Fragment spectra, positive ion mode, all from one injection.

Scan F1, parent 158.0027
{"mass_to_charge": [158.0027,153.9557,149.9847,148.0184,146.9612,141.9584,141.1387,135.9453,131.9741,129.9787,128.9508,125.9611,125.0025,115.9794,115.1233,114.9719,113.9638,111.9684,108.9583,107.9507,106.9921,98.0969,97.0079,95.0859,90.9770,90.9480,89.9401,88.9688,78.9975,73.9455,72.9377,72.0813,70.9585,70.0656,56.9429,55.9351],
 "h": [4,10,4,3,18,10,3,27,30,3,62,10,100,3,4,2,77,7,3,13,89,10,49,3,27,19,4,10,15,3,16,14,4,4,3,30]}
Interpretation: Unknown. RT 2.4 min.

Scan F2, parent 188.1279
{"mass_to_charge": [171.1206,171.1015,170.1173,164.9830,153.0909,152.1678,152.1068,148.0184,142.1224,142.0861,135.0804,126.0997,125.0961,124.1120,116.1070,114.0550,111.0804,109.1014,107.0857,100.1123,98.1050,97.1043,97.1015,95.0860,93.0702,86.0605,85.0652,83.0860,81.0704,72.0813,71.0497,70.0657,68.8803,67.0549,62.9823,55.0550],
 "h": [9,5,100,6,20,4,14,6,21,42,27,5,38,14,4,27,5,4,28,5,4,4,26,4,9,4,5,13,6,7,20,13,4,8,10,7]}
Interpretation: The ion is C9H18NO3+. RT 2.5 min.
Peaks: m/z 55.0550 C4H7+; m/z 67.0549 C5H7+; m/z 70.0657 C4H8N+; m/z 71.0497 C4H7O+; m/z 72.0813 C4H10N+; m/z 81.0704 C6H9+; m/z 83.0860 C6H11+; m/z 85.0652 C5H9O+; m/z 86.0605 C4H8NO+; m/z 93.0702 C7H9+; m/z 97.1015 C7H13+; m/z 100.1123 C6H14N+; m/z 107.0857 C8H11+; m/z 109.1014 C8H13+; m/z 111.0804 C7H11O+; m/z 114.0550 C5H8NO2+; m/z 116.1070 C6H14NO+; m/z 124.1120 C8H14N+; m/z 125.0961 C8H13O+; m/z 135.0804 C9H11O+; m/z 142.0861 C7H12NO2+; m/z 142.1224 C8H16NO+; m/z 152.1068 C9H14NO+; m/z 153.0909 C9H13O2+; m/z 170.1173 C9H16NO2+; m/z 171.1015 C9H15O3+

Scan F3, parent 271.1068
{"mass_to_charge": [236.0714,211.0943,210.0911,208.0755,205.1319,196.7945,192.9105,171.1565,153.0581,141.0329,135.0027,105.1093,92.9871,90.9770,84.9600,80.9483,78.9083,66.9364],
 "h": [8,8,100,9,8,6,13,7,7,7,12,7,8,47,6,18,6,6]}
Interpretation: Unassigned. RT 2.5 min.

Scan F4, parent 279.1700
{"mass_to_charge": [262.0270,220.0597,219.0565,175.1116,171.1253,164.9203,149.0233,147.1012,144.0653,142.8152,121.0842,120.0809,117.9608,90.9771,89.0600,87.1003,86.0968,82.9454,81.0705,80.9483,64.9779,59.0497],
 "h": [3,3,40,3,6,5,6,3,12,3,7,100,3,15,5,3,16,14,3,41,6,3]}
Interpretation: C15H23N2O3+; most likely C15H22N2O3 as [M+H]+. No structure assigned. Class: Carboxylic acids and derivatives. RT 2.6 min.
Peaks: m/z 86.0968 C5H12N+; m/z 120.0809 C8H10N+; m/z 144.0653 C6H10NO3+; m/z 149.0233 C8H5O3+

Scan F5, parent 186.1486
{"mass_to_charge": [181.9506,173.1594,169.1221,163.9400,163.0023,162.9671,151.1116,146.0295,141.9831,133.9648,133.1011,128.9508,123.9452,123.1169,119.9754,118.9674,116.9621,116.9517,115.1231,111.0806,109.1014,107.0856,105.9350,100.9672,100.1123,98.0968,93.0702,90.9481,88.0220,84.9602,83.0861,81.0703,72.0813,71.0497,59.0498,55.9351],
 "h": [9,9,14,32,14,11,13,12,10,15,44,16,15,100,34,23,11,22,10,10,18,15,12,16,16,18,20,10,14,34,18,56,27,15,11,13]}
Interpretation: The ion is C10H20NO2+. RT 2.8 min.
Peaks: m/z 59.0498 C3H7O+; m/z 71.0497 C4H7O+; m/z 81.0703 C6H9+; m/z 83.0861 C6H11+; m/z 93.0702 C7H9+; m/z 107.0856 C8H11+; m/z 109.1014 C8H13+; m/z 111.0806 C7H11O+; m/z 123.1169 C9H15+; m/z 133.1011 C10H13+; m/z 151.1116 C10H15O+; m/z 169.1221 C10H17O2+

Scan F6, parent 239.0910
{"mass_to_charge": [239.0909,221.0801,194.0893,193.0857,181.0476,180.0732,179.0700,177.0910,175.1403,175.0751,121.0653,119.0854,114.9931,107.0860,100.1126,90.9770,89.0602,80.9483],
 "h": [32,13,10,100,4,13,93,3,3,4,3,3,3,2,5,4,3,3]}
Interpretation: C12H15O5+; most likely C12H14O5 as [M+H]+. No structure assigned. RT 2.8 min.
Peaks: m/z 179.0700 C10H11O3+; m/z 193.0857 C11H13O3+; m/z 221.0801 C12H13O4+; m/z 239.0909 C12H15O5+ (precursor)
Candidates for C12H14O5 [M+H]+, with the chance of each: 3-carboxy-4-methyl-5-propylene-2-furanpropanoic acid, CC=Cc1oc(CCC(=O)O)c(C(=O)O)c1C: 0.20; 3,4-dimethyl-5-carboxyethyl-2-furanacrylic acid, Cc1c(C=CC(=O)O)oc(CCC(=O)O)c1C: 0.14; CC1=CC(=O)C(CC(=O)O)(CC(=O)O)C(C)=C1: 0.04; CC1=CC=C(C)C(CC(=O)O)(CC(=O)O)C1=O: 0.03; something else: 0.59

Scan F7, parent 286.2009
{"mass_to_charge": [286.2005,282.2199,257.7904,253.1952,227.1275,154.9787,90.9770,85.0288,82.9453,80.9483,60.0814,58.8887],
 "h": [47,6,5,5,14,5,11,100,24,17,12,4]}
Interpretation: Lipid: CAR 8:1 (C15H27NO4, [M+H]+). The chain is known only by its carbons and double bonds. RT 3.1 min.
Peaks: m/z 60.0814 C3H10N+; m/z 85.0288 C4H5O2+; m/z 227.1275 C12H19O4+; m/z 286.2005 C15H28NO4+ (precursor)

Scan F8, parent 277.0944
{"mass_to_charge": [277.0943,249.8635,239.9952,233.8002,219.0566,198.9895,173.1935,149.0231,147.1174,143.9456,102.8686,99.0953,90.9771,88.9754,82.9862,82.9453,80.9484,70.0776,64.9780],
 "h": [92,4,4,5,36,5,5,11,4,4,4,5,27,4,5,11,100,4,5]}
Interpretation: Unassigned. RT 3.3 min.

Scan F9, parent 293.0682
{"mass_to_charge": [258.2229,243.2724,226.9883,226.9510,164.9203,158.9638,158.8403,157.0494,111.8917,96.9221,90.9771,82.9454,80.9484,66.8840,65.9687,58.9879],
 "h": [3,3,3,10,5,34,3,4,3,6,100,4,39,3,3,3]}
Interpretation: Unknown. RT 3.3 min.

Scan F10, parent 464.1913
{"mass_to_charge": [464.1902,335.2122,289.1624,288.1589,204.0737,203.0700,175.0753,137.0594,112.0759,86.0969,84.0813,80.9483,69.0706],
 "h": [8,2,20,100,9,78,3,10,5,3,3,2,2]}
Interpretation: C23H30NO9+; most likely C23H29NO9 as [M+H]+. No structure assigned. Class: Organooxygen compounds. RT 3.3 min.
Peaks: m/z 112.0759 C6H10NO+; m/z 137.0594 C8H9O2+; m/z 203.0700 C12H11O3+; m/z 288.1589 C17H22NO3+; m/z 464.1902 C23H30NO9+ (precursor)
Candidates for C23H29NO9 [M+H]+, with the chance of each: COc1cc(C=CC=CC(=O)N2CCCCC2)ccc1OC1OC(C(=O)O)C(O)C(O)C1O (in silico): 0.21; COc1ccc(C=CC=CC(=O)N2CCCCC2)cc1OC1OC(C(=O)O)C(O)C(O)C1O (in silico): 0.03; something else: 0.76

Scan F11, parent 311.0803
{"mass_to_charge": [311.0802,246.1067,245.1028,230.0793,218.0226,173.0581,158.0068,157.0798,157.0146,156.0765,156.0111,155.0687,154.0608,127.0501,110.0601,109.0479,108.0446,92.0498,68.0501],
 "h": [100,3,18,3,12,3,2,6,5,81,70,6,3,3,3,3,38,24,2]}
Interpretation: Sulfadimethoxine, C12H14N4O4S, [M+H]+, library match (level 2). SMILES COc1cc(NS(=O)(=O)c2ccc(N)cc2)nc(OC)n1 The isomer Sulfadoxine (COc1ncnc(NS(=O)(=O)c2ccc(N)cc2)c1OC) fits about as well. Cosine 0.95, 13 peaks. RT 3.3 min.
Peaks: m/z 92.0498 C6H6N+; m/z 108.0446 C6H6NO+; m/z 110.0601 C6H8NO+; m/z 127.0501 C5H7N2O2+; m/z 154.0608 C6H8N3O2+; m/z 156.0111 C6H6NO2S+; m/z 156.0765 C6H10N3O2+; m/z 218.0226 C6H8N3O4S+; m/z 245.1028 C12H13N4O2+; m/z 311.0802 C12H15N4O4S+ (precursor)

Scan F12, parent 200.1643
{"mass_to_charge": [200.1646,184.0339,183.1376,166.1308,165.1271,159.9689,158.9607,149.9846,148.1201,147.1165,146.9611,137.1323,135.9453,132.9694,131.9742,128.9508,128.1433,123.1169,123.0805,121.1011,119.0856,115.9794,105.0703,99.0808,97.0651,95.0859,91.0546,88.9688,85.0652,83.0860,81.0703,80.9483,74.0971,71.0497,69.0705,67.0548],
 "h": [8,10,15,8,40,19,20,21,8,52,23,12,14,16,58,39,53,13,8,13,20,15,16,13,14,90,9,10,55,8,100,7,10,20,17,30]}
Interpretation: The ion is C11H22NO2+. RT 3.4 min.
Peaks: m/z 67.0548 C5H7+; m/z 69.0705 C5H9+; m/z 71.0497 C4H7O+; m/z 81.0703 C6H9+; m/z 83.0860 C6H11+; m/z 85.0652 C5H9O+; m/z 91.0546 C7H7+; m/z 95.0859 C7H11+; m/z 97.0651 C6H9O+; m/z 99.0808 C6H11O+; m/z 105.0703 C8H9+; m/z 119.0856 C9H11+; m/z 121.1011 C9H13+; m/z 123.0805 C8H11O+; m/z 123.1169 C9H15+; m/z 137.1323 C10H17+; m/z 147.1165 C11H15+; m/z 165.1271 C11H17O+; m/z 183.1376 C11H19O2+; m/z 200.1646 C11H22NO2+ (precursor)

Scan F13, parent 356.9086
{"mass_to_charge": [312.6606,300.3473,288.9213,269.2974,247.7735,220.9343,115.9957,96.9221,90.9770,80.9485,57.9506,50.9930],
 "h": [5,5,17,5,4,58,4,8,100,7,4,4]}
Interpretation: Unassigned. RT 3.7 min.

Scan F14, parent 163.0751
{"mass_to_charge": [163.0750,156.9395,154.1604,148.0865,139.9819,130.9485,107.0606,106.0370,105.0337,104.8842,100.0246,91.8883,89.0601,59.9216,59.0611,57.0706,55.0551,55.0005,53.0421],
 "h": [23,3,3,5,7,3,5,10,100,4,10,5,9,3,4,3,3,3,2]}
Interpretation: The ion is C10H11O2+. RT 3.8 min.
Peaks: m/z 105.0337 C7H5O+; m/z 163.0750 C10H11O2+ (precursor)
Candidates, with the chance of each: 3-hydroxypropyl benzoate, O=C(OCCCO)c1ccccc1 as [M+H-H2O]+: 0.05; Benzoylacetone, CC(=O)CC(=O)c1ccccc1 as [M+H]+: 0.05; Allyl benzoate, C=CCOC(=O)c1ccccc1 as [M+H]+: 0.04; something else: 0.86

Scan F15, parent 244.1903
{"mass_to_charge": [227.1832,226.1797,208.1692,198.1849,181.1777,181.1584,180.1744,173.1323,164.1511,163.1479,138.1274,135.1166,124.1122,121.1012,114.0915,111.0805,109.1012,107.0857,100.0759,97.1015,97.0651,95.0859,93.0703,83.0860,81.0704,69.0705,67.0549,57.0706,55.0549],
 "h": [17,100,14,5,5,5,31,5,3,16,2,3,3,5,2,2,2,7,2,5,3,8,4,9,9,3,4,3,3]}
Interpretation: C13H26NO3+; most likely C13H25NO3 as [M+H]+. No structure assigned. Class: Fatty Acyls. RT 3.8 min.
Peaks: m/z 67.0549 C5H7+; m/z 81.0704 C6H9+; m/z 83.0860 C6H11+; m/z 93.0703 C7H9+; m/z 95.0859 C7H11+; m/z 97.1015 C7H13+; m/z 107.0857 C8H11+; m/z 121.1012 C9H13+; m/z 163.1479 C12H19+; m/z 173.1323 C13H17+; m/z 180.1744 C12H22N+; m/z 181.1584 C12H21O+; m/z 198.1849 C12H24NO+; m/z 208.1692 C13H22NO+; m/z 226.1797 C13H24NO2+
Candidates for C13H25NO3 [M+H]+, with the chance of each: 13-amino-13-oxotridecanoic acid, NC(=O)CCCCCCCCCCCC(=O)O (in silico): 0.21; something else: 0.79

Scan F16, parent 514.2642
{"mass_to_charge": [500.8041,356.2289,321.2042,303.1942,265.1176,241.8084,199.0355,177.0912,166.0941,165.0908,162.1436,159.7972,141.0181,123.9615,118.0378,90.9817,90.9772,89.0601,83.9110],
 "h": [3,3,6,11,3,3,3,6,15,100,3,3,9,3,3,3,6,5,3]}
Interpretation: Unassigned. RT 3.8 min.

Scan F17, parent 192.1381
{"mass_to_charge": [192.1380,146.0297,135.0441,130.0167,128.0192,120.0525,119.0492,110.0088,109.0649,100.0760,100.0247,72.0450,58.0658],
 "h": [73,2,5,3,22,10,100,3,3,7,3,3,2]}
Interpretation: The ion is C12H18NO+. Class: Benzene and substituted derivatives. RT 3.9 min.
Peaks: m/z 100.0760 C5H10NO+; m/z 119.0492 C8H7O+; m/z 192.1380 C12H18NO+ (precursor)

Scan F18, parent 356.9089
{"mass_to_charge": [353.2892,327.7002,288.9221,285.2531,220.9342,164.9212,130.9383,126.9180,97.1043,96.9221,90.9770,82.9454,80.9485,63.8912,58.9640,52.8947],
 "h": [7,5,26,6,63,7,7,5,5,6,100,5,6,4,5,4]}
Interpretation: Unassigned. RT 4.0 min.

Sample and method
Organism or sample type: Homo sapiens
Instrument: Q Exactive
Study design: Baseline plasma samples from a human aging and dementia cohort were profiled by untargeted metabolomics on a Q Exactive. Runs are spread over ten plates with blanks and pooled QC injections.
Material: blood plasma
Dataset: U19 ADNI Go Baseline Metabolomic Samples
